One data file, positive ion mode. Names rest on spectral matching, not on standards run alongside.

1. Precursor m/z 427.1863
strong (>30%): 120.081
medium (5-30%): 121.084 166.086 [C9H12NO2+] 216.102 [C13H14NO2+] 234.113 [C13H16NO3+] 262.107 [C14H16NO4+]
weak (<5%): 244.097 [C14H14NO3+]
ID: Ion C23H27N2O6+, likely [M+H]+ of C23H26N2O6; structure open. Class: Carboxylic acids and derivatives. Confidence 0.99. Retention time: 4.4 min.

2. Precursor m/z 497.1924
strong (>30%): 120.081 222.128 [C16H16N+] 285.124 [C16H17N2O3+] 337.155 [C20H21N2O3+] 383.161 [C21H23N2O5+] 387.171 [C24H23N2O3+] 433.176 [C25H25N2O5+ (CH2O2 + H2O lost)]
medium (5-30%): 274.123 [C19H16NO+] 434.180 479.182 [C26H27N2O7+ (H2O lost)]
ID: Ion C26H29N2O8+, likely [M+H]+ of C26H28N2O8; structure open. Class: Carboxylic acids and derivatives. Confidence 0.95. Retention time: 4.5 min.

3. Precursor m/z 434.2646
strong (>30%): 120.081 162.092 [C10H12NO+] 275.176 [C16H23N2O2+]
medium (5-30%): 128.107 [C7H14NO+] 229.170 [C15H21N2+] 245.186 [C12H25N2O3+] 257.165 [C16H21N2O+] 276.179 285.160 [C17H21N2O2+] 303.171 [C17H23N2O3+]
ID: Ion C23H36N3O5+, likely [M+H]+ of C23H35N3O5; structure open. Confidence 0.99. Retention time: 4.9 min.

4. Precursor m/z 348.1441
strong (>30%): 120.081 141.018 [C6H5O4+] 166.086 [C9H12NO2+] 238.123 [C16H16NO+] 240.138 [C16H18NO+] 284.128 [C17H18NO3+ (CH2O2 + H2O lost)] 302.139 [C17H20NO4+ (CH2O2 lost)]
medium (5-30%): 155.070 [C8H11O3+] 212.144 [C15H18N+] 256.133 [C16H18NO2+ (C2H4O4 lost)]
ID: Ion C18H22NO6+, likely [M+H]+ of C18H21NO6; structure open. Class: Carboxylic acids and derivatives. Confidence 0.99. Retention time: 5.7 min.

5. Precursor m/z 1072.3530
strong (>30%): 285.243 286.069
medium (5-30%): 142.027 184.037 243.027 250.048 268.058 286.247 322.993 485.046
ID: Unassigned. Retention time: 6.0 min.

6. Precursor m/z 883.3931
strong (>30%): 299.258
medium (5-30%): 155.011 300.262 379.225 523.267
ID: No confident match or formula. Retention time: 6.4 min.

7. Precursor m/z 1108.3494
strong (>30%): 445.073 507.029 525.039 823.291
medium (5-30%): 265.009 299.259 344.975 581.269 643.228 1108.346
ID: Unassigned. Retention time: 6.4 min.

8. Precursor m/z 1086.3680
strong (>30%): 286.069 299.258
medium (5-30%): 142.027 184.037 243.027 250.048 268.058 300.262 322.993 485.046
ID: Not annotated. Retention time: 6.5 min.

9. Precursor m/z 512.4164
strong (>30%): 133.086 [C6H13O3+] 327.202 [C14H31O8+]
medium (5-30%): 177.112 [C8H17O4+] 239.149 [C10H23O6+] 283.175 [C12H27O7+]
weak (<5%): 221.139 [C10H21O5+]
ID: Ion C26H58NO8+, likely [M+NH4]+ of C26H54O8; structure open. Class: Organooxygen compounds. Confidence 0.96. Retention time: 7.8 min.
Possible structures for C26H54O8 [M+NH4]+ (probability): Dodecylheptaglycol, CCCCCCCCCCCCOCCOCCOCCOCCOCCOCCOCCO: 0.38 | CCCCCCCCCCC(C)OCCOCCOCCOCCOCCOCCOCCO (in silico): 0.04 | CCCCCCCC(CCCC)OCCOCCOCCOCCOCCOCCOCCO: 0.04 | something else: 0.54

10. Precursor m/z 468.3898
strong (>30%): 133.086 177.112 283.175 [C12H27O7+]
medium (5-30%): 195.123 [C8H19O5+] 239.149 [C10H23O6+] 284.179
ID: Ion C24H54NO7+, likely [M+NH4]+ of C24H50O7; structure open. Class: Organooxygen compounds. Confidence 0.96. Retention time: 7.8 min.
Possible structures for C24H50O7 [M+NH4]+ (probability): Hexaethylene glycol monododecyl ether, CCCCCCCCCCCCOCCOCCOCCOCCOCCOCCO: 0.30 | CCCCCCCCCCC(C)OCCOCCOCCOCCOCCOCCO (in silico): 0.07 | CC(C)CC(C)CC(CC(C)C)OCCOCCOCCOCCOCCOCCO: 0.07 | something else: 0.56

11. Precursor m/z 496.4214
strong (>30%): 133.086 177.112 283.176 [C12H27O7+]
medium (5-30%): 123.042 123.081 [C8H11O+] 195.123 [C8H19O5+] 239.149 [C10H23O6+] 284.179 355.321 496.421 [precursor]
ID: Ion C26H58NO7+, likely [M+NH4]+ of C26H54O7; structure open. Class: Organooxygen compounds. Confidence 0.91. Retention time: 7.8 min.
Possible structures for C26H54O7 [M+NH4]+ (probability): 3,6,9,12,15,18-Hexaoxadotriacontan-1-ol, CCCCCCCCCCCCCCOCCOCCOCCOCCOCCOCCO: 0.43 | CCCCCCCCCCCCC(C)OCCOCCOCCOCCOCCOCCO (in silico): 0.07 | something else: 0.50

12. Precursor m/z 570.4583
strong (>30%): 133.086 [C6H13O3+] 177.112 [C8H17O4+]
medium (5-30%): 327.202 [C14H31O8+] 371.228 [C16H35O9+]
weak (<5%): 134.089 221.139 [C10H21O5+]
ID: Ion C29H64NO9+, likely [M+NH4]+ of C29H60O9; structure open. Class: Organooxygen compounds. Confidence 0.92. Retention time: 8.0 min.
Possible structures for C29H60O9 [M+NH4]+ (probability): CCCCCCCCCCCC(C)OCCOCCOCCOCCOCCOCCOCCOCCO: 0.27 | CCCCCCCCCCCCCOCCOCCOCCOCCOCCOCCOCCOCCO: 0.18 | something else: 0.55

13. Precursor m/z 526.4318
strong (>30%): 133.086 327.202 [C14H31O8+]
medium (5-30%): 177.112 239.149 [C10H23O6+] 283.175 [C12H27O7+]
ID: Ion C27H60NO8+, likely [M+NH4]+ of C27H56O8; structure open. Class: Organooxygen compounds. Confidence 0.98. Retention time: 8.0 min.
Possible structures for C27H56O8 [M+NH4]+ (probability): CCCCCCCCCCCCCOCCOCCOCCOCCOCCOCCOCCO: 0.17 | CCCCCCCCCCCC(C)OCCOCCOCCOCCOCCOCCOCCO (in silico): 0.09 | something else: 0.74

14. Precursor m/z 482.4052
strong (>30%): 133.086 177.112 283.175 [C12H27O7+]
medium (5-30%): 195.123 [C8H19O5+] 239.149 [C10H23O6+]
weak (<5%): 284.179
ID: Ion C25H56NO7+, likely [M+NH4]+ of C25H52O7; structure open. Class: Organooxygen compounds. Confidence 0.90. Retention time: 8.0 min.
Possible structures for C25H52O7 [M+NH4]+ (probability): CCCCCCCCCCCCCOCCOCCOCCOCCOCCOCCO: 0.24 | CCCCCCCCCCCC(C)OCCOCCOCCOCCOCCOCCO (in silico): 0.08 | something else: 0.68

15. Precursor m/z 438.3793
strong (>30%): 133.086 239.149 [C10H23O6+]
medium (5-30%): 123.042 151.097 [C6H15O4+] 177.112 195.123 [C8H19O5+] 240.152
ID: Ion C23H52NO6+, likely [M+NH4]+ of C23H48O6; structure open. Class: Organooxygen compounds. Confidence 0.92. Retention time: 8.1 min.
Possible structures for C23H48O6 [M+NH4]+ (probability): 2-[2-[2-[2-(2-tridecoxyethoxy)ethoxy]ethoxy]ethoxy]ethanol, CCCCCCCCCCCCCOCCOCCOCCOCCOCCO: 0.13 | CCCCCCCCCCCC(C)OCCOCCOCCOCCOCCO (in silico): 0.12 | something else: 0.75

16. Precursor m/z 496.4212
strong (>30%): 133.086 177.112 283.176 [C12H27O7+]
medium (5-30%): 123.042 195.123 [C8H19O5+] 239.149 [C10H23O6+] 284.179
ID: Ion C26H58NO7+, likely [M+NH4]+ of C26H54O7; structure open. Class: Organooxygen compounds. Confidence 0.94. Retention time: 8.3 min.
Possible structures for C26H54O7 [M+NH4]+ (probability): 3,6,9,12,15,18-Hexaoxadotriacontan-1-ol, CCCCCCCCCCCCCCOCCOCCOCCOCCOCCOCCO: 0.43 | CCCCCCCCCCCCC(C)OCCOCCOCCOCCOCCOCCO (in silico): 0.07 | something else: 0.50

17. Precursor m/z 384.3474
strong (>30%): 303.305 [C22H39+ (CH7NO3 lost)] 321.315 [C22H41O+ (CH5NO2 lost)] 338.342 [C22H44NO+ (CH2O2 lost)]
medium (5-30%): 109.101 [C8H13+] 111.117 [C8H15+] 123.042 135.117 [C10H15+] 137.057 255.121 339.346
ID: Ion C23H46NO3+, likely [M+H]+ of C23H45NO3; structure open. Confidence 0.98. Retention time: 8.5 min.

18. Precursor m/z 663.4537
strong (>30%): 495.266 [C30H40O4P+] 551.329 [C34H48O4P+]
medium (5-30%): 439.204 [C26H32O4P+] 496.270 552.332 607.392 [C38H56O4P+ (C4H8 lost)]
ID: Putatively Tris(2,4-di-tert-butylphenyl)phosphate (C42H63O4P, [M+H]+): CC(C)(C)c1ccc(OP(=O)(Oc2ccc(C(C)(C)C)cc2C(C)(C)C)Oc2ccc(C(C)(C)C)cc2C(C)(C)C)c(C(C)(C)C)c1 Regioisomers cannot be ruled out by MS2. (Organic acids and derivatives > Organic phosphoric acids and derivatives). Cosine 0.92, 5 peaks. Retention time: 8.7 min.

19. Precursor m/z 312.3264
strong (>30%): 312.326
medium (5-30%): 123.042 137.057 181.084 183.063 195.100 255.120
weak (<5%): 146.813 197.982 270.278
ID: Unassigned. Retention time: 8.9 min.

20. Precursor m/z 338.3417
strong (>30%): 135.117 [C10H15+] 303.305 [C22H39+ (H2O + NH3 lost)] 321.315 [C22H41O+ (NH3 lost)] 338.342 [precursor]
medium (5-30%): 109.101 [C8H13+] 111.117 [C8H15+] 114.091 [C6H12NO+] 121.101 [C9H13+] 149.133 [C11H17+] 209.078
ID: Level 3: C22H43NO | [M+H]+ | FA 22:1 amide or isomer. The chain is known only by its carbons and double bonds. (fatty acid amide). Retention time: 9.1 min.

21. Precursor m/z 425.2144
strong (>30%): 123.042 [C5H8NaO2+] 137.057 [C6H10NaO2+] 181.084 [C8H14NaO3+] 237.110 [C11H18NaO4+] 295.152 [C14H24NaO5+] 425.215 [precursor]
medium (5-30%): 177.089 [C9H14NaO2+] 179.068 [C8H12NaO3+] 193.084 [C9H14NaO3+] 195.100 [C9H16NaO3+]
ID: Ion C20H34NaO8+, likely [M+Na]+ of C20H34O8; structure open. Confidence 0.91. Retention time: 10.0 min.

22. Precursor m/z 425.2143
strong (>30%): 123.042 [C5H8NaO2+] 137.057 [C6H10NaO2+] 181.084 [C8H14NaO3+] 237.110 [C11H18NaO4+] 295.152 [C14H24NaO5+] 425.215 [precursor]
medium (5-30%): 177.089 [C9H14NaO2+] 179.068 [C8H12NaO3+] 195.099 [C9H16NaO3+] 209.078 [C9H14NaO4+]
ID: Ion C20H34NaO8+, likely [M+Na]+ of C20H34O8; structure open. Confidence 0.90. Retention time: 10.5 min.

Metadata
Sample origin: Streptomyces atratus
Mass spectrometer: Q Exactive
Method: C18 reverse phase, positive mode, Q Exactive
Material: culture supernatant
Strain: Streptomyces atratus
Medium: R2A
Extract: methanol-water (1:1)
Data set: Populus trees 153 microbial isolates
